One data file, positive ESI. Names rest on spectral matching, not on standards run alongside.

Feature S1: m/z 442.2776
m/z 442.2774:999 <C19H36N7O5+ (precursor)>, 197.1033:450 <C8H13N4O2+>, 214.1280:260, 116.0706:145 <C5H10NO2+>, 186.1238:110 <C8H16N3O2+>, 86.0964:105 <C5H12N+>, 72.0808:82 <C4H10N+>, 345.2242:72 <C14H29N6O4+ loss of C5H7NO>, 70.0652:62 <C4H8N+>, 310.1871:59 <C14H24N5O3+>, 140.0822:58 <C6H10N3O+>, 229.1584:51, 299.2195:45 <C13H27N6O2+>, 172.1083:44 <C7H14N3O2+>, 327.2140:44 <C14H27N6O3+>, 155.0814:43 <C7H11N2O2+>, 115.0866:42 <C5H11N2O+>, 127.0867:35 <C6H11N2O+>, 232.1406:33 <C8H18N5O3+>, 168.1125:30 <C8H14N3O+>, 84.0808:29 <C5H10N+>, 138.0676:29
-> C19H36N7O5+; most likely C19H35N7O5 as [M+H]+. No structure assigned. Confidence 0.93. RT 4.4 min. Collision energy 32.

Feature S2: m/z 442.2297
m/z 197.1034:999 <C8H13N4O2+>, 214.1293:497 <C8H16N5O2+>, 116.0708:357 <C5H10NO2+>, 86.0965:211 <C5H12N+>, 345.2235:161, 140.0821:145 <C6H10N3O+>, 70.0653:144 <C4H8N+>, 229.1556:135 <C11H21N2O3+>, 310.1873:125 <C14H24N5O3+>, 299.2189:116, 172.1087:110 <C7H14N3O2+>, 186.1234:101 <C8H16N3O2+>, 327.2146:100, 155.0812:92 <C7H11N2O2+>, 115.0867:92 <C5H11N2O+>, 232.1402:91 <C8H18N5O3+>, 127.0861:74 <C6H11N2O+>, 225.1720:69 <C11H21N4O+>, 138.0677:64, 84.0807:62 <C5H10N+>, 112.0877:62 <C5H10N3+>, 72.0807:54 <C4H10N+>
-> Ion formula C19H32N5O7+; adduct and structure open. This ion alone may not settle the call. Confidence 0.90. RT 4.4 min. Collision energy 32.

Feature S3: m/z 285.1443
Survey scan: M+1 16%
m/z 285.1443:999 <C13H21N2O5+ (precursor)>, 267.1339:261 <C13H19N2O4+ loss of H2O>, 158.0811:238 <C7H12NO3+>, 128.0709:147 <C6H10NO2+>, 268.1175:118 <C13H18NO5+ loss of NH3>, 130.0863:65 <C6H12NO2+>, 84.0805:60 <C5H10N+>, 239.1397:42 <C12H19N2O3+ loss of CH2O2>, 129.1027:34 <C6H13N2O+>, 70.0652:34 <C4H8N+>, 82.0649:26 <C5H8N+>, 112.0755:23 <C6H10NO+>, 112.1121:20 <C7H14N+>, 179.1182:19 <C10H15N2O+>, 240.0861:16 <C11H14NO5+ loss of C2H7N>, 140.0707:14 <C7H10NO2+>, 187.1446:14 <C9H19N2O2+ loss of C4H2O3>, 110.0594:11 <C6H8NO+>, 277.1754:11, 180.0644:11, 96.0805:9, 158.0515:9
-> Ion formula C13H21N2O5+; adduct and structure open. Confidence 0.95. RT 4.5 min. Collision energy 32.

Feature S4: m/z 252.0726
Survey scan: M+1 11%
m/z 252.0724:999 <C9H10N5O4+ (precursor)>, 162.0773:470 <C7H8N5+ loss of C2H2O4>, 192.0515:252 <C7H6N5O2+ loss of C2H4O2>, 136.0618:235 <C5H6N5+>, 206.0670:141 <C8H8N5O2+ loss of CH2O2>, 234.0620:131 <C9H8N5O3+ loss of H2O>, 188.0567:113 <C8H6N5O+ loss of CH2O2 + H2O>, 148.0616:34 <C6H6N5+>
-> Ion formula C9H10N5O4+; adduct and structure open. Likely class: Carboxylic acids and derivatives. Confidence 1.00. RT 4.5 min. Collision energy 32.

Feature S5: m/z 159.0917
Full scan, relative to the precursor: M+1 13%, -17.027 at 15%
m/z 159.0918:999 <C10H11N2+ (precursor)>, 132.0809:469 <C9H10N+ loss of HCN>, 142.0652:117 <C10H8N+ loss of NH3>, 130.0653:80 <C9H8N+ loss of CH3N>, 118.0645:15, 115.0540:15, 117.0572:14
-> C10H11N2+; most likely C10H10N2 as [M+H]+. No structure assigned. Confidence 0.81. RT 4.5 min. Collision energy 32.
Possible structures for C10H10N2 [M+H]+ (probability): 1,2,3,4-tetrahydropyrrolo[2,3-b]indole, c1ccc2c3c([nH]c2c1)NCC3 (0.15); something else (0.85)

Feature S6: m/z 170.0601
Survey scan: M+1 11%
m/z 170.0601:999 <C11H8NO+ (precursor)>, 142.0651:142 <C10H8N+ loss of CO>, 115.0544:71 <C9H7+ loss of C2HNO>
-> Ion formula C11H8NO+; adduct and structure open. Confidence 1.00. RT 4.5 min. Collision energy 32.
Possible structures (probability): 3-amino-2-naphthoic acid, Nc1cc2ccccc2cc1C(=O)O as [M+H-H2O]+ (0.13); Indoleacrylic acid, O=C(O)C=Cc1c[nH]c2ccccc12 as [M+H-H2O]+ (0.04); pyrrolo[1,2-a]indol-4-one, O=C1c2ccccc2-n2cccc21 as [M+H]+ (0.04); 2H-indeno[1,2-c]pyrrol-4-one, O=C1c2ccccc2-c2c[nH]cc21 as [M+H]+ (0.03); 1H-indeno[1,2-b]pyrrol-4-one, O=C1c2ccccc2-c2[nH]ccc21 as [M+H]+ (0.03); something else (0.73)

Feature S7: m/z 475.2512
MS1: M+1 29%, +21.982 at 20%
m/z 242.1503:999 <C11H20N3O3+>, 216.0979:864 <C8H14N3O4+>, 260.1606:835 <C11H22N3O4+>, 105.0660:819 <C3H9N2O2+>, 243.1341:788 <C11H19N2O4+>, 101.0711:562 <C4H9N2O+>, 60.0447:418 <C2H6NO+>, 84.0445:368 <C4H6NO+>, 344.1560:324 <C13H22N5O6+>, 197.1288:307 <C10H17N2O2+>, 181.0610:276 <C8H9N2O3+>, 132.1023:223 <C6H14NO2+>, 86.0965:200 <C5H12N+>, 199.0718:140 <C8H11N2O4+>, 129.0661:135 <C5H9N2O2+>, 327.1279:116, 240.0972:112 <C10H14N3O4+>, 164.0347:107 <C8H6NO3+>, 110.0714:107 <C5H8N3+>, 83.0606:97 <C4H7N2+>, 475.2487:86 <C19H35N6O8+ (precursor)>, 458.2209:76
-> C19H35N6O8+; most likely C19H34N6O8 as [M+H]+. No structure assigned. Likely class: Polypeptides. Confidence 1.00. RT 4.5 min. Collision energy 32.
Possible structures for C19H34N6O8 [M+H]+ (probability): CC(C)CC(NC(=O)C(CCC(N)=O)NC(=O)C(CCC(N)=O)NC(=O)C(N)CO)C(=O)O (in silico) (0.13); something else (0.87)

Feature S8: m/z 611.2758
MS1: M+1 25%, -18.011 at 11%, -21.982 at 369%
m/z 611.2775:999 <C23H40N8NaO10+ (precursor)>, 498.1917:501 <C17H29N7NaO9+>, 110.0714:303 <C5H8N3+>, 370.1335:242 <C12H21N5NaO7+>, 324.1276:152, 242.0750:119 <C7H13N3NaO5+>, 352.1227:100, 453.1705:88, 325.1115:52, 452.1860:44 <C16H27N7NaO7+>, 224.0652:39, 353.1071:37 <C12H18N4NaO7+>, 129.1024:36 <C6H13N2O+>, 86.0963:33 <C5H12N+>, 297.1179:31, 67.9145:31, 225.0979:31, 510.7610:29, 111.0752:28, 481.1620:26, 480.1851:26, 241.0886:26
-> C23H40N8NaO10+; most likely C23H40N8O10 as [M+Na]+. No structure assigned. Confidence 0.94. RT 4.5 min. Collision energy 32.

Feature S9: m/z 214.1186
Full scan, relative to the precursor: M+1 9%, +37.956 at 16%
m/z 72.0809:999 <C4H10N+>, 186.1239:797 <C8H16N3O2+ loss of CO>, 141.1023:671 <C7H13N2O+ loss of C2H3NO2>, 127.0868:519 <C6H11N2O+ loss of C3H5NO2>, 169.0972:449 <C8H13N2O2+ loss of CH3NO>, 87.0554:174 <C3H7N2O+>, 98.0238:95 <C4H4NO2+>, 124.0759:86 <C7H10NO+ loss of C2H6N2O2>, 96.0808:42 <C6H10N+>, 115.0505:36, 82.0652:35, 55.0545:31, 99.0919:30
-> Ion formula C9H16N3O3+; adduct and structure open. Likely class: Carboxylic acids and derivatives. Confidence 0.97. RT 4.5 min. Collision energy 32.

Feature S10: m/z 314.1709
m/z 86.0965:999 <C5H12N+>, 72.0809:951 <C4H10N+>, 118.0862:803 <C5H12NO2+>, 235.0721:767, 297.1451:725 <C14H21N2O5+ loss of NH3>, 152.0708:680 <C8H10NO2+>, 227.1394:539 <C11H19N2O3+ loss of C3H5NO2>, 141.1021:438 <C7H13N2O+>, 169.0961:417, 249.0699:396, 251.1398:334 <C13H19N2O3+ loss of CH5NO2>, 127.0871:241 <C6H11N2O+>, 116.0709:233 <C5H10NO2+>, 88.0396:212 <C3H6NO2+>, 258.0826:189, 84.0447:187 <C4H6NO+>, 300.0603:173, 226.0678:170, 110.0232:168 <C5H4NO2+>, 255.1347:156 <C12H19N2O4+ loss of C2H5NO>, 154.1214:146, 197.0911:118
-> Ion formula C14H24N3O5+; adduct and structure open. Confidence 0.95. RT 4.5 min. Collision energy 32.

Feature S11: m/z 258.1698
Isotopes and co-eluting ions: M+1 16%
m/z 258.1710:999 <C13H24NO4+ (precursor)>, 58.0654:329 <C3H8N+>, 123.1169:211 <C9H15+>, 104.1065:127 <C5H14NO+>, 102.0546:71 <C4H8NO2+>, 84.0443:57 <C4H6NO+>, 84.0813:51 <C5H10N+>, 140.1445:42 <C9H18N+>, 81.0704:41 <C6H9+>, 72.0809:39 <C4H10N+>, 86.0968:34 <C5H12N+>, 74.0965:31 <C4H12N+>, 243.9304:29, 130.0493:27 <C5H8NO3+>, 232.2433:25, 183.9111:24, 124.9999:22, 211.9128:20
-> Ion formula C13H24NO4+; adduct and structure open. Confidence 0.97. RT 4.6 min. Collision energy 32.

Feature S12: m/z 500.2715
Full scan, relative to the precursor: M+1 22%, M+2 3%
m/z 500.2719:999 <C22H38N5O8+ (precursor)>, 129.1022:366 <C6H13N2O+>, 147.1129:303 <C6H15N2O2+>, 102.0550:244 <C4H8NO2+>, 84.0808:240 <C5H10N+>, 130.0865:235 <C6H12NO2+>, 197.1285:218 <C10H17N2O2+>, 258.1449:166 <C11H20N3O4+>, 84.0445:123 <C4H6NO+>, 86.0964:97 <C5H12N+>, 129.0679:94, 240.1341:85 <C11H18N3O3+>, 276.1547:73 <C11H22N3O5+>, 225.1241:32 <C11H17N2O3+>, 222.1239:20 <C11H16N3O2+>, 157.0970:17 <C7H13N2O2+>, 241.1194:16 <C11H17N2O4+>, 101.1074:16 <C5H13N2+>, 482.2554:15, 195.1140:13, 213.1231:12, 169.1335:12
-> C22H38N5O8+; most likely C22H37N5O8 as [M+H]+. No structure assigned. Likely class: Polypeptides. Confidence 0.98. RT 4.6 min. Collision energy 32.

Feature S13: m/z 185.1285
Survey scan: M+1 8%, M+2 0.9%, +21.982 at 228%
m/z 126.0915:999 <C7H12NO+ loss of C2H5NO>, 185.1287:289 <C9H17N2O2+ (precursor)>, 125.1075:242 <C7H13N2+ loss of C2H4O2>, 143.1180:152 <C7H15N2O+ loss of C2H2O>, 100.0759:60 <C5H10NO+ loss of C4H7NO>, 98.0604:54 <C5H8NO+ loss of C4H9NO>
-> Ion formula C9H17N2O2+; adduct and structure open. Likely class: Pyrrolidines. Confidence 1.00. RT 4.6 min. Collision energy 32.

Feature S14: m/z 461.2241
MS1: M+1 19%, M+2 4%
m/z 187.1082:999 <C8H15N2O3+>, 215.1025:876 <C9H15N2O4+>, 247.1290:871 <C10H19N2O5+>, 72.0808:839 <C4H10N+>, 148.0605:318 <C5H10NO4+>, 314.1704:220 <C14H24N3O5+>, 70.0653:148 <C4H8N+>, 187.1442:133 <C9H19N2O2+>, 142.0853:89, 127.0870:72 <C6H11N2O+>, 110.0712:65 <C5H8N3+>, 269.1493:62 <C13H21N2O4+>, 169.0982:48 <C8H13N2O2+>, 86.0963:45 <C5H12N+>, 84.0807:45 <C5H10N+>, 129.1029:42 <C6H13N2O+>, 101.0709:36, 229.1185:36, 130.0497:35, 55.0545:32
-> C19H33N4O9+; most likely C19H32N4O9 as [M+H]+. No structure assigned. Likely class: Polypeptides. Confidence 1.00. RT 4.6 min. Collision energy 32.

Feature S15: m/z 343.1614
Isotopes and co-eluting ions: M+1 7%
m/z 201.1234:999 <C9H17N2O3+>, 87.0554:326 <C3H7N2O+>, 86.0965:289 <C5H12N+>, 229.1184:178 <C10H17N2O4+>, 141.1024:78 <C7H13N2O+>, 183.1130:78 <C9H15N2O2+>, 88.0394:77 <C3H6NO2+>, 156.1021:71 <C8H14NO2+>, 228.1343:39, 184.0969:33
-> Best ion formula, uncertain: C14H23N4O6+. Confidence 0.81. RT 4.6 min. Collision energy 32.

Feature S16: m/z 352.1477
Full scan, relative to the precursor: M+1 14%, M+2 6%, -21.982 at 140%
m/z 352.1477:999 <C14H23N3NaO6+ (precursor)>, 142.0477:478 <C4H9NNaO3+>, 290.1477:196 <C13H21N3NaO3+ loss of CH2O3>, 233.0894:114 <C10H14N2NaO3+>, 210.1316:63, 251.1005:57 <C10H16N2NaO4+>, 334.1390:51, 205.0939:50 <C9H14N2NaO2+>, 209.1287:46 <C11H17N2O2+>, 141.0660:31 <C6H9N2O2+>, 86.0970:28 <C5H12N+>, 142.0680:19, 84.0444:18, 84.0802:18, 184.1158:15, 124.0389:15
-> C14H23N3NaO6+; most likely C14H23N3O6 as [M+Na]+. No structure assigned. Confidence 0.93. RT 4.6 min. Collision energy 32.

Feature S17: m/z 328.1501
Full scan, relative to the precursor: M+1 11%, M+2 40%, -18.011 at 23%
m/z 211.1076:999 <C10H15N2O3+>, 328.1520:722 <C14H22N3O6+ (precursor)>, 193.0971:473 <C10H13N2O2+>, 264.1338:434 <C13H18N3O3+ loss of CH2O2 + H2O>, 141.1024:405 <C7H13N2O+>, 88.0394:334 <C3H6NO2+>, 86.0965:314 <C5H12N+>, 239.1024:310 <C11H15N2O4+ loss of C3H7NO2>, 167.1178:233 <C9H15N2O+>, 124.0395:221 <C6H6NO2+>, 184.0971:219 <C9H14NO3+>, 69.0701:187 <C5H9+>, 114.0912:177 <C6H12NO+>, 215.0644:147, 90.0553:117 <C3H8NO2+>, 170.0442:111 <C7H8NO4+>, 169.0606:102 <C7H9N2O3+>, 212.0910:93 <C10H14NO4+>, 282.1446:81 <C13H20N3O4+ loss of CH2O2>, 166.0870:81 <C9H12NO2+>, 310.1411:72 <C14H20N3O5+ loss of H2O>, 97.0646:71 <C6H9O+>
-> Best ion formula, uncertain: C14H22N3O6+. Confidence 0.82. RT 4.6 min. Collision energy 32.

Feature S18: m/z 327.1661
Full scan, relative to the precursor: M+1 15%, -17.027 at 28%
m/z 214.0823:999 <C8H12N3O4+>, 327.1667:902 <C14H23N4O5+ (precursor)>, 141.1025:667 <C7H13N2O+>, 282.1452:512 <C13H20N3O4+ loss of CH3NO>, 264.1345:417 <C13H18N3O3+ loss of CH5NO2>, 265.1185:381 <C13H17N2O4+ loss of CH6N2O>, 86.0966:280 <C5H12N+>, 124.0397:262 <C6H6NO2+>, 219.1125:222 <C12H15N2O2+>, 193.0975:177 <C10H13N2O2+>, 110.0712:145 <C5H8N3+>, 170.0418:129, 130.0653:123 <C9H8N+>, 167.1178:119 <C9H15N2O+>, 87.0556:109 <C3H7N2O+>, 212.9958:88, 169.0606:85 <C7H9N2O3+>, 310.1382:84, 237.1258:76, 238.1208:76, 114.0923:72 <C6H12NO+>, 236.1406:71
-> Ion formula C14H23N4O5+; adduct and structure open. Confidence 0.99. RT 4.6 min. Collision energy 32.

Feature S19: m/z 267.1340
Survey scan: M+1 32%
m/z 74.0601:999 <C3H8NO+>, 166.0860:931 <C9H12NO2+>, 120.0810:553 <C8H10N+>, 267.1360:331 <C13H19N2O4+ (precursor)>, 193.0170:320, 221.1277:136 <C12H17N2O2+ loss of CH2O2>, 249.1223:119, 239.0253:108, 211.0299:96, 56.0500:91 <C3H6N+>, 84.0445:78 <C4H6NO+>, 257.0346:73, 216.0236:60, 86.0963:59 <C5H12N+>, 58.0653:53 <C3H8N+>, 110.0722:52, 208.0659:45, 175.0087:43, 70.0651:42 <C4H8N+>, 84.9607:40, 62.0351:40, 130.0501:40
-> Tentative: H-Thr-Phe-OH (C13H18N2O4, [M+H]+), CC(O)C(N)C(=O)NC(Cc1ccccc1)C(=O)O, or a close isomer. (Organic acids and derivatives > Carboxylic acids and derivatives). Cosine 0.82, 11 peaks. RT 4.6 min. Collision energy 32.

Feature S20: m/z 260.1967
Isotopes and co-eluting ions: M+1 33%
m/z 147.1129:999 <C6H15N2O2+>, 260.1970:907 <C12H26N3O3+ (precursor)>, 129.1024:723 <C6H13N2O+>, 130.0863:554 <C6H12NO2+>, 86.0966:514 <C5H12N+>, 84.0809:458 <C5H10N+>, 242.1859:133 <C12H24N3O2+ loss of H2O>, 243.1718:64, 183.9122:63, 101.1074:60 <C5H13N2+>, 227.9370:58, 112.1118:57, 225.1608:40 <C12H21N2O2+ loss of H2O + NH3>, 147.1399:39, 150.0577:37, 167.0812:36, 84.0441:32 <C4H6NO+>
-> isoleucyl-lysine, C12H25N3O3, [M+H]+, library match (level 2). SMILES CCC(C)C(N)C(=O)NC(CCCCN)C(=O)O Regioisomers cannot be ruled out by MS2. Belongs to Carboxylic acids and derivatives. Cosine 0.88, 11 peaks. RT 4.8 min. Collision energy 32.

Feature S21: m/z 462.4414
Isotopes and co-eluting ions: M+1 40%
m/z 110.0715:999 <C5H8N3+>, 70.0653:844 <C4H8N+>, 129.1023:565 <C6H13N2O+>, 84.0809:455 <C5H10N+>, 86.0963:294 <C5H12N+>, 84.0443:281 <C4H6NO+>, 72.0805:258 <C4H10N+>, 60.0446:238 <C2H6NO+>, 101.0702:110 <C4H9N2O+>, 120.0804:106 <C8H10N+>, 129.0667:101, 83.0598:92 <C4H7N2+>, 56.0497:87 <C3H6N+>, 166.0614:79, 88.0391:67, 136.0748:67, 420.2372:67, 87.0560:58 <C3H7N2O+>, 145.0622:56
-> Best formula C29H55N3O as [M+H]+; not identified further. RT 4.8 min. Collision energy 32.

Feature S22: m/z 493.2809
m/z 188.0706:999 <C11H10NO2+>, 247.1441:723 <C14H19N2O2+>, 60.0810:301 <C3H10N+>, 146.0598:172 <C9H8NO+>, 84.0444:168 <C4H6NO+>, 129.1024:121 <C6H13N2O+>, 72.0811:105 <C4H10N+>, 102.0549:101 <C4H8NO2+>, 84.0805:77 <C5H10N+>, 110.0717:71 <C5H8N3+>, 70.0653:60 <C4H8N+>, 101.0709:45 <C4H9N2O+>, 477.2378:43, 130.0501:38, 187.1446:37, 86.0968:31
-> Ion formula C28H37N4O4+; adduct and structure open. Confidence 0.97. RT 4.8 min. Collision energy 32.

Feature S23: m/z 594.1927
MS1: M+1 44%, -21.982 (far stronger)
m/z 70.0652:999 <C4H8N+>, 594.1907:960 <C25H29N7NaO9+ (precursor)>, 86.0965:779 <C5H12N+>, 293.0848:638, 479.1662:589, 110.0717:546 <C5H8N3+>, 408.1105:451 <C23H14N5O3+>, 72.0809:442 <C4H10N+>, 156.0272:438, 275.0751:395 <C10H12N4NaO4+>, 129.1023:302 <C6H13N2O+>, 84.0808:267 <C5H10N+>, 84.0446:267 <C4H6NO+>, 247.0760:166, 147.0763:152 <C5H11N2O3+>, 132.0526:133, 173.1283:131 <C8H17N2O2+>, 201.1236:131 <C9H17N2O3+>, 101.0707:125 <C4H9N2O+>, 130.0497:124 <C5H8NO3+>, 183.1129:120 <C9H15N2O2+>, 187.1449:117
-> C25H29N7NaO9+; most likely C25H29N7O9 as [M+Na]+. No structure assigned. Likely class: Polypeptides. This ion alone may not settle the call. Confidence 0.93. RT 4.8 min. Collision energy 32.

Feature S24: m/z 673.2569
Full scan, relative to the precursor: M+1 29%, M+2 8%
m/z 253.0929:999, 368.1201:594, 110.0713:428 <C5H8N3+>, 225.0982:216 <C9H13N4O3+>, 673.2594:181 <C29H37N8O11+ (precursor)>, 350.1095:169, 236.0666:165 <C10H10N3O4+>, 235.0822:129, 136.0870:112 <C7H10N3+>, 554.1996:112 <C25H28N7O8+>, 180.0765:67 <C8H10N3O2+>, 166.0614:64 <C7H8N3O2+>, 526.2047:60, 208.0710:59 <C9H10N3O3+>, 190.0613:52 <C9H8N3O2+>, 207.0878:49 <C9H11N4O2+>, 165.0774:46 <C7H9N4O+>, 181.1086:37, 274.1189:36, 655.2488:36, 281.0891:32, 302.1202:31
-> C29H37N8O11+; most likely C29H36N8O11 as [M+H]+. No structure assigned. Likely class: Polypeptides. Confidence 0.99. RT 4.9 min. Collision energy 32.
Possible structures for C29H36N8O11 [M+H]+ (probability): CC(O)C(NC(=O)C(Cc1c[nH]c2ccccc12)NC(=O)C(CC(=O)O)NC(=O)C(Cc1cnc[nH]1)NC(=O)C(N)CC(=O)O)C(=O)O (in silico) (0.19); something else (0.81)

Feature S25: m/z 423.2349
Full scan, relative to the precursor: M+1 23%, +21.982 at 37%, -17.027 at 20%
m/z 195.0878:999 <C8H11N4O2+>, 110.0714:669 <C5H8N3+>, 308.1714:658 <C14H22N5O3+>, 290.1609:564 <C14H20N5O2+>, 423.2371:367 <C19H31N6O5+ (precursor)>, 167.0926:216 <C7H11N4O+>, 116.0707:181 <C5H10NO2+>, 262.1671:80 <C13H20N5O+>, 70.0653:67 <C4H8N+>, 122.0716:61 <C6H8N3+>, 86.0965:55 <C5H12N+>, 272.1501:49, 150.0664:47 <C7H8N3O+>, 84.0808:47 <C5H10N+>, 229.1554:47 <C11H21N2O3+>, 405.2255:45 <C19H29N6O4+ loss of H2O>, 280.1756:38, 129.1030:32, 156.0769:31, 178.0625:30
-> C19H31N6O5+; most likely C19H30N6O5 as [M+H]+. No structure assigned. Likely class: Polypeptides. Confidence 1.00. RT 4.9 min. Collision energy 32.

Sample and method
Source: Homo sapiens
Acquired on: Thermo Q Exactive HF-X Orbitrap
Study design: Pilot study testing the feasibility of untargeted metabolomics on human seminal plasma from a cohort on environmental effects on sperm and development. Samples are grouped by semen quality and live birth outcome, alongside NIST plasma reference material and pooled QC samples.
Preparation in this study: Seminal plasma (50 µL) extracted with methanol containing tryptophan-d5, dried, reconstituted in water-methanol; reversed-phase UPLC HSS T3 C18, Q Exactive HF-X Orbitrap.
Material: seminal plasma
Clinical group: normal semen quality
Birth outcome: Live birth
This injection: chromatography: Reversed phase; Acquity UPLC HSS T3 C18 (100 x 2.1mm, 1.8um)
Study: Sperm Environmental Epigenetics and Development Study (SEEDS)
